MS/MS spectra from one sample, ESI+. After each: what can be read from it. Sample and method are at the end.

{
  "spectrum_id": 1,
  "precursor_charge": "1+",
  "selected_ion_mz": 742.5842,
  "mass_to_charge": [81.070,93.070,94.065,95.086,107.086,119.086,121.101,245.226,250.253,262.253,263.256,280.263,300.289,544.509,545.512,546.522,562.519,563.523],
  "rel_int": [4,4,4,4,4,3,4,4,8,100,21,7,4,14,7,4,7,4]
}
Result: [M+H]+ of HexCer 36:2;O3, C42H79NO9. Observed at 6.8 min.
Assigned peaks: m/z 562.519 C36H68NO3+ | m/z 544.509 C36H66NO2+ | m/z 280.263 C18H34NO+ | m/z 262.253 C18H32N+ | m/z 250.253 C17H32N+ | m/z 121.101 C9H13+ | m/z 95.086 C7H11+ | m/z 94.065 C6H8N+ | m/z 81.070 C6H9+

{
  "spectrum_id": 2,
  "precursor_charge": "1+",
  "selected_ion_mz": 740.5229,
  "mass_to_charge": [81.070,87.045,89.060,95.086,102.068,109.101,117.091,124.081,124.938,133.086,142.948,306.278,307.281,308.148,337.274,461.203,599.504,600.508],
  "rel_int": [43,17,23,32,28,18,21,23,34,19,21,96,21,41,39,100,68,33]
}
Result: [M+H]+ of PE 36:4, C41H74NO8P (rule-based lipid annotation). Observed at 6.6 min.
Assigned peaks: m/z 599.504 C39H67O4+ | m/z 337.274 C21H37O3+ | m/z 308.148 C16H22NO5+ | m/z 306.278 C20H36NO+ | m/z 117.091 C6H13O2+ | m/z 109.101 C8H13+ | m/z 95.086 C7H11+ | m/z 87.045 C4H7O2+ | m/z 81.070 C6H9+

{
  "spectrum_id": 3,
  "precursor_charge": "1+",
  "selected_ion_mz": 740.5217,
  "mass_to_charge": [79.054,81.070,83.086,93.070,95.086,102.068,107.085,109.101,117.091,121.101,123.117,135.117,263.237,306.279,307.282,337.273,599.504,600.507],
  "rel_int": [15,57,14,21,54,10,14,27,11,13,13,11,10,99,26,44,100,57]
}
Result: PE 36:4, C41H74NO8P, [M+H]+; phosphatidylethanolamine by its class-specific fragments. Observed at 6.2 min.
Assigned peaks: m/z 599.504 C39H67O4+ | m/z 337.273 C21H37O3+ | m/z 306.279 C20H36NO+ | m/z 263.237 C18H31O+ | m/z 135.117 C10H15+ | m/z 123.117 C9H15+ | m/z 121.101 C9H13+ | m/z 117.091 C6H13O2+ | m/z 109.101 C8H13+ | m/z 107.085 C8H11+ | m/z 95.086 C7H11+ | m/z 93.070 C7H9+ | m/z 83.086 C6H11+ | m/z 81.070 C6H9+ | m/z 79.054 C6H7+

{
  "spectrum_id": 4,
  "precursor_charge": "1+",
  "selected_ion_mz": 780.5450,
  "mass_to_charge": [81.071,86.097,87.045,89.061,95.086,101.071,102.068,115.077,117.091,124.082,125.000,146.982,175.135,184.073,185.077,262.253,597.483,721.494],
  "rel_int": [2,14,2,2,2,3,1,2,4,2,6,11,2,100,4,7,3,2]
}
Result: Unknown. Observed at 6.5 min.

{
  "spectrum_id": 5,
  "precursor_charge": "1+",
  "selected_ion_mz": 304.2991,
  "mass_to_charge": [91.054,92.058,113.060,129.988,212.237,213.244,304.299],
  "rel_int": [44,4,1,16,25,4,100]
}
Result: [M]+ of C21H38N: Benzododecinium, CCCCCCCCCCCC[N+](C)(C)Cc1ccccc1, or an isomer much like it. Likely class: Benzene and substituted derivatives. Observed at 7.0 min.
Structure candidates for C21H38N [M]+, most likely first: 0.93 Benzododecinium, CCCCCCCCCCCC[N+](C)(C)Cc1ccccc1 | 0.07 not listed
Assigned peaks: m/z 304.299 C21H38N+ precursor | m/z 212.237 C14H30N+ | m/z 91.054 C7H7+

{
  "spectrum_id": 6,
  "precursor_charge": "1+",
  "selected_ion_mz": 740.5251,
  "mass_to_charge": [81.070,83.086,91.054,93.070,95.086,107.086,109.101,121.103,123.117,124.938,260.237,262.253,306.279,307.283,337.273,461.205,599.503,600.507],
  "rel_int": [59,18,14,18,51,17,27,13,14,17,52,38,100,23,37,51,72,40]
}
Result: PE 36:4, C41H74NO8P, [M+H]+; phosphatidylethanolamine by its class-specific fragments. Observed at 6.4 min.
Assigned peaks: m/z 599.503 C39H67O4+ | m/z 337.273 C21H37O3+ | m/z 306.279 C20H36NO+ | m/z 262.253 C18H32N+ | m/z 260.237 C18H30N+ | m/z 123.117 C9H15+ | m/z 109.101 C8H13+ | m/z 107.086 C8H11+ | m/z 95.086 C7H11+ | m/z 93.070 C7H9+ | m/z 91.054 C7H7+ | m/z 83.086 C6H11+ | m/z 81.070 C6H9+

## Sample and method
Source: Zea mays with Bacillus subtilis
MS platform: Q-Exactive
Preparation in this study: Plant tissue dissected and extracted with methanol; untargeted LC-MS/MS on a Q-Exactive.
Extract: methanol
Material: corn plant tissue
Treatment: Bacillus subtilis inoculation
Project: Corn-Bacillus Interaction V
